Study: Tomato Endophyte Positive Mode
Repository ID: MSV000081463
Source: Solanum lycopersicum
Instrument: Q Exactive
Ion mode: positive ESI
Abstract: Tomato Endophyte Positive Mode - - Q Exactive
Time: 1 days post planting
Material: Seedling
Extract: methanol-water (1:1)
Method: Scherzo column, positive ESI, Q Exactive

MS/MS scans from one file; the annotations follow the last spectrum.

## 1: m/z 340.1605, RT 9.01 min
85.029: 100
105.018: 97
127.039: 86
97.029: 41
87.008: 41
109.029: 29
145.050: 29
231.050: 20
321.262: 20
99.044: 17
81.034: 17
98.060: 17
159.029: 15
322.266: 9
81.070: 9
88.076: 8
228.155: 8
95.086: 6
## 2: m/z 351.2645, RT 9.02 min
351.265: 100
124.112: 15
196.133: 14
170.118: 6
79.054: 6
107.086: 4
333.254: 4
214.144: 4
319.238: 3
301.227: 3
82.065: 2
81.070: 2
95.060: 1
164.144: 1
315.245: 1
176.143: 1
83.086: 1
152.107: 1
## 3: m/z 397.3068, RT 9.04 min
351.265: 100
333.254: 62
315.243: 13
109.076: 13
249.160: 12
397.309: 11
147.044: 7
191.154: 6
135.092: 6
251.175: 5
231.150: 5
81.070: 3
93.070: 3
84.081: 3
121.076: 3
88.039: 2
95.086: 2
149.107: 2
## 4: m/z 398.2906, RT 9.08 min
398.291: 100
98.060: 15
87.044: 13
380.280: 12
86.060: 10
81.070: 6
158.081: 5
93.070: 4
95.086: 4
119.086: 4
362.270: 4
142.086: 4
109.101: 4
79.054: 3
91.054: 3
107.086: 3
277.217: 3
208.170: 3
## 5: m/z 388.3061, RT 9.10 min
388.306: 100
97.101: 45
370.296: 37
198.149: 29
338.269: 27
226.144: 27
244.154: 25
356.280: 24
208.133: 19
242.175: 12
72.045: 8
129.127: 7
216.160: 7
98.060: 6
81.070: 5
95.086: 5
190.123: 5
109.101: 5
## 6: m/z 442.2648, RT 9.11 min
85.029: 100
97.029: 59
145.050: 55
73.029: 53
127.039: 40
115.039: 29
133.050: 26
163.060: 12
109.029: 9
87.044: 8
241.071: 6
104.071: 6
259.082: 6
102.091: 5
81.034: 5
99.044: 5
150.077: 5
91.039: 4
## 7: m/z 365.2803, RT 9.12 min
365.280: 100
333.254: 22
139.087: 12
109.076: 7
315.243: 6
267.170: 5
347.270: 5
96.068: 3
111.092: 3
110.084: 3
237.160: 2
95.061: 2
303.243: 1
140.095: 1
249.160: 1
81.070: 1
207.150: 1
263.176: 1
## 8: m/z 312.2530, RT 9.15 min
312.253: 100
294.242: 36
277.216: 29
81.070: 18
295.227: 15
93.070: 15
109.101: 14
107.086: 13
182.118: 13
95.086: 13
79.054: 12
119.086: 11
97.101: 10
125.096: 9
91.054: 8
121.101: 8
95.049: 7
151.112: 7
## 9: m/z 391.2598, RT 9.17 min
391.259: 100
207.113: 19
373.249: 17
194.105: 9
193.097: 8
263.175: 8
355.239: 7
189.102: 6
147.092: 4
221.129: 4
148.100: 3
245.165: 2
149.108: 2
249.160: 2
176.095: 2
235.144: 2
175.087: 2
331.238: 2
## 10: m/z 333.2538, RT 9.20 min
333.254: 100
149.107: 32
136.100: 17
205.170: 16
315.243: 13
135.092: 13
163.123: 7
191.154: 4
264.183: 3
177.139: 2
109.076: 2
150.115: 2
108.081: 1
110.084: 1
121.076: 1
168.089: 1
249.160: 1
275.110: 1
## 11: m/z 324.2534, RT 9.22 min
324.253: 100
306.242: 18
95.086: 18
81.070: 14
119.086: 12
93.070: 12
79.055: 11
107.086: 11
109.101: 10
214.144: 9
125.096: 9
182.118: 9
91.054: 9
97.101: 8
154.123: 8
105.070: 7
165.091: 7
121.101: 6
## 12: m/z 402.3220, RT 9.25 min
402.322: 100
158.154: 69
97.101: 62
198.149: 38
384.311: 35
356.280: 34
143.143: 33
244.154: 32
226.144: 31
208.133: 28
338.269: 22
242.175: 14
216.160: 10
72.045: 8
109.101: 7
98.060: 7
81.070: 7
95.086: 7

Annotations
1 (340.1605): C13H26NO9+; most likely C13H22O9 as [M+NH4]+. No structure assigned. Estimated probability 0.96.
Fragment ions: 81.034 = C5H5O+ | 81.070 = C6H9+ | 85.029 = C4H5O2+ | 87.008 = C3H3O3+ | 95.086 = C7H11+ | 97.029 = C5H5O2+ | 99.044 = C5H7O2+ | 105.018 = C3H5O4+ | 109.029 = C6H5O2+ | 127.039 = C6H7O3+ | 145.050 = C6H9O4+ (loss of C7H17NO5) | 159.029 = C6H7O5+ (loss of C7H19NO4)
Ranked candidates for C13H22O9 [M+NH4]+: CCCCOC1OC(COC(=O)CC(=O)O)C(O)C(O)C1O (in silico) (11%) | CC(C)COC1OC(COC(=O)CC(=O)O)C(O)C(O)C1O (in silico) (3%) | none of these (86%)
2 (351.2645): The ion is C20H35N2O3+. Estimated probability 0.98.
Fragment ions: 79.054 = C6H7+ | 81.070 = C6H9+ | 82.065 = C5H8N+ | 83.086 = C6H11+ | 95.060 = C5H7N2+ | 107.086 = C8H11+ | 124.112 = C8H14N+ | 152.107 = C9H14NO+ (loss of C11H21NO2) | 164.144 = C11H18N+ (loss of C9H17NO3) | 170.118 = C9H16NO2+ (loss of C11H19NO) | 176.143 = C12H18N+ (loss of C8H17NO3) | 196.133 = C11H18NO2+ (loss of C9H17NO) | 214.144 = C11H20NO3+ (loss of C9H15N) | 301.227 = C19H29N2O+ (loss of CH6O2) | 315.245 = C20H31N2O+ (loss of 2 H2O) | 319.238 = C19H31N2O2+ (loss of CH4O) | 333.254 = C20H33N2O2+ (loss of H2O) | 351.265 = C20H35N2O3+ (precursor)
3 (397.3068): C22H41N2O4+; most likely C22H40N2O4 as [M+H]+. No structure assigned.
Fragment ions: 109.076 = C6H9N2+ | 135.092 = C8H11N2+ | 147.044 = C9H7O2+ | 191.154 = C12H19N2+ | 251.175 = C14H23N2O2+ (loss of C8H18O2) | 315.243 = C20H31N2O+ (loss of C2H10O3) | 333.254 = C20H33N2O2+ (loss of C2H8O2) | 351.265 = C20H35N2O3+ (loss of C2H6O) | 397.309 = C22H41N2O4+ (precursor)
4 (398.2906): C22H40NO5+; most likely C22H39NO5 as [M+H]+. No structure assigned. Estimated probability 0.72.
Fragment ions: 79.054 = C6H7+ | 81.070 = C6H9+ | 86.060 = C4H8NO+ | 87.044 = C4H7O2+ | 91.054 = C7H7+ | 93.070 = C7H9+ | 95.086 = C7H11+ | 98.060 = C5H8NO+ | 107.086 = C8H11+ | 109.101 = C8H13+ | 119.086 = C9H11+ | 142.086 = C7H12NO2+ | 158.081 = C7H12NO3+ | 208.170 = C13H22NO+ (loss of C9H18O4) | 277.217 = C18H29O2+ (loss of C4H11NO3) | 362.270 = C22H36NO3+ (loss of 2 H2O) | 380.280 = C22H38NO4+ (loss of H2O) | 398.291 = C22H40NO5+ (precursor)
5 (388.3061): C21H42NO5+; most likely C21H41NO5 as [M+H]+. No structure assigned. Estimated probability 0.86.
Fragment ions: 72.045 = C3H6NO+ | 81.070 = C6H9+ | 95.086 = C7H11+ | 97.101 = C7H13+ | 98.060 = C5H8NO+ | 109.101 = C8H13+ | 129.127 = C8H17O+ | 190.123 = C12H16NO+ (loss of C9H26O4) | 198.149 = C11H20NO2+ (loss of C10H22O3) | 208.133 = C12H18NO2+ (loss of C9H24O3) | 216.160 = C11H22NO3+ (loss of C10H20O2) | 242.175 = C13H24NO3+ (loss of C8H18O2) | 244.154 = C12H22NO4+ (loss of C9H20O) | 338.269 = C20H36NO3+ (loss of CH6O2) | 356.280 = C20H38NO4+ (loss of CH4O) | 370.296 = C21H40NO4+ (loss of H2O) | 388.306 = C21H42NO5+ (precursor)
6 (442.2648): The ion is C19H40NO10+. Likely class: Fatty Acyls.
Fragment ions: 73.029 = C3H5O2+ | 81.034 = C5H5O+ | 85.029 = C4H5O2+ | 87.044 = C4H7O2+ | 91.039 = C3H7O3+ | 97.029 = C5H5O2+ | 99.044 = C5H7O2+ | 109.029 = C6H5O2+ | 115.039 = C5H7O3+ | 127.039 = C6H7O3+ | 133.050 = C5H9O4+ | 145.050 = C6H9O4+ | 150.077 = C5H12NO4+ | 163.060 = C6H11O5+ | 241.071 = C11H13O6+
7 (365.2803): The ion is C21H37N2O3+. Estimated probability 0.95.
Fragment ions: 81.070 = C6H9+ | 95.061 = C5H7N2+ | 109.076 = C6H9N2+ | 111.092 = C6H11N2+ | 139.087 = C7H11N2O+ | 207.150 = C12H19N2O+ (loss of C9H18O2) | 237.160 = C13H21N2O2+ (loss of C8H16O) | 249.160 = C14H21N2O2+ (loss of C7H16O) | 263.176 = C15H23N2O2+ (loss of C6H14O) | 267.170 = C14H23N2O3+ (loss of C7H14) | 303.243 = C19H31N2O+ (loss of C2H6O2) | 315.243 = C20H31N2O+ (loss of CH6O2) | 333.254 = C20H33N2O2+ (loss of CH4O) | 347.270 = C21H35N2O2+ (loss of H2O) | 365.280 = C21H37N2O3+ (precursor)
8 (312.2530): The ion is C18H34NO3+.
Fragment ions: 79.054 = C6H7+ | 81.070 = C6H9+ | 91.054 = C7H7+ | 93.070 = C7H9+ | 95.049 = C6H7O+ | 95.086 = C7H11+ | 97.101 = C7H13+ | 107.086 = C8H11+ | 109.101 = C8H13+ | 119.086 = C9H11+ (loss of C9H23NO3) | 121.101 = C9H13+ (loss of C9H21NO3) | 125.096 = C8H13O+ (loss of C10H21NO2) | 151.112 = C10H15O+ (loss of C8H19NO2) | 182.118 = C10H16NO2+ (loss of C8H18O) | 277.216 = C18H29O2+ (loss of H2O + NH3) | 294.242 = C18H32NO2+ (loss of H2O) | 295.227 = C18H31O3+ (loss of NH3) | 312.253 = C18H34NO3+ (precursor)
9 (391.2598): Tentative composition C22H35N2O4+.
Fragment ions: 147.092 = C9H11N2+ | 148.100 = C9H12N2+• | 149.108 = C9H13N2+ | 175.087 = C10H11N2O+ | 176.095 = C10H12N2O+• | 189.102 = C11H13N2O+ | 193.097 = C10H13N2O2+ (loss of C12H22O2) | 194.105 = C10H14N2O2+• | 207.113 = C11H15N2O2+ (loss of C11H20O2) | 221.129 = C12H17N2O2+ (loss of C10H18O2) | 235.144 = C13H19N2O2+ (loss of C9H16O2) | 245.165 = C15H21N2O+ (loss of C7H14O3) | 249.160 = C14H21N2O2+ (loss of C8H14O2) | 263.175 = C15H23N2O2+ (loss of C7H12O2) | 331.238 = C20H31N2O2+ (loss of C2H4O2) | 355.239 = C22H31N2O2+ (loss of 2 H2O) | 373.249 = C22H33N2O3+ (loss of H2O) | 391.259 = C22H35N2O4+ (precursor)
10 (333.2538): The ion is C20H33N2O2+.
Fragment ions: 108.081 = C7H10N+ | 109.076 = C6H9N2+ | 135.092 = C8H11N2+ (loss of C12H22O2) | 136.100 = C8H12N2+• | 149.107 = C9H13N2+ (loss of C11H20O2) | 163.123 = C10H15N2+ (loss of C10H18O2) | 177.139 = C11H17N2+ (loss of C9H16O2) | 191.154 = C12H19N2+ (loss of C8H14O2) | 205.170 = C13H21N2+ (loss of C7H12O2) | 264.183 = C15H24N2O2+• | 315.243 = C20H31N2O+ (loss of H2O) | 333.254 = C20H33N2O2+ (precursor)
11 (324.2534): The ion is C19H34NO3+. Estimated probability 0.99.
Fragment ions: 79.055 = C6H7+ | 81.070 = C6H9+ | 91.054 = C7H7+ | 93.070 = C7H9+ | 95.086 = C7H11+ | 97.101 = C7H13+ | 105.070 = C8H9+ | 107.086 = C8H11+ | 109.101 = C8H13+ | 119.086 = C9H11+ | 121.101 = C9H13+ | 125.096 = C8H13O+ (loss of C11H21NO2) | 154.123 = C9H16NO+ (loss of C10H18O2) | 165.091 = C10H13O2+ (loss of C9H21NO) | 182.118 = C10H16NO2+ (loss of C9H18O) | 214.144 = C11H20NO3+ (loss of C8H14) | 306.242 = C19H32NO2+ (loss of H2O) | 324.253 = C19H34NO3+ (precursor)
12 (402.3220): Tentative composition C22H44NO5+. Estimated probability 0.50.
Fragment ions: 72.045 = C3H6NO+ | 81.070 = C6H9+ | 95.086 = C7H11+ | 97.101 = C7H13+ | 98.060 = C5H8NO+ | 109.101 = C8H13+ | 143.143 = C9H19O+ | 158.154 = C9H20NO+ | 198.149 = C11H20NO2+ | 208.133 = C12H18NO2+ (loss of C10H26O3) | 216.160 = C11H22NO3+ (loss of C11H22O2) | 242.175 = C13H24NO3+ (loss of C9H20O2) | 244.154 = C12H22NO4+ (loss of C10H22O) | 338.269 = C20H36NO3+ (loss of C2H8O2) | 356.280 = C20H38NO4+ (loss of C2H6O) | 384.311 = C22H42NO4+ (loss of H2O) | 402.322 = C22H44NO5+ (precursor)
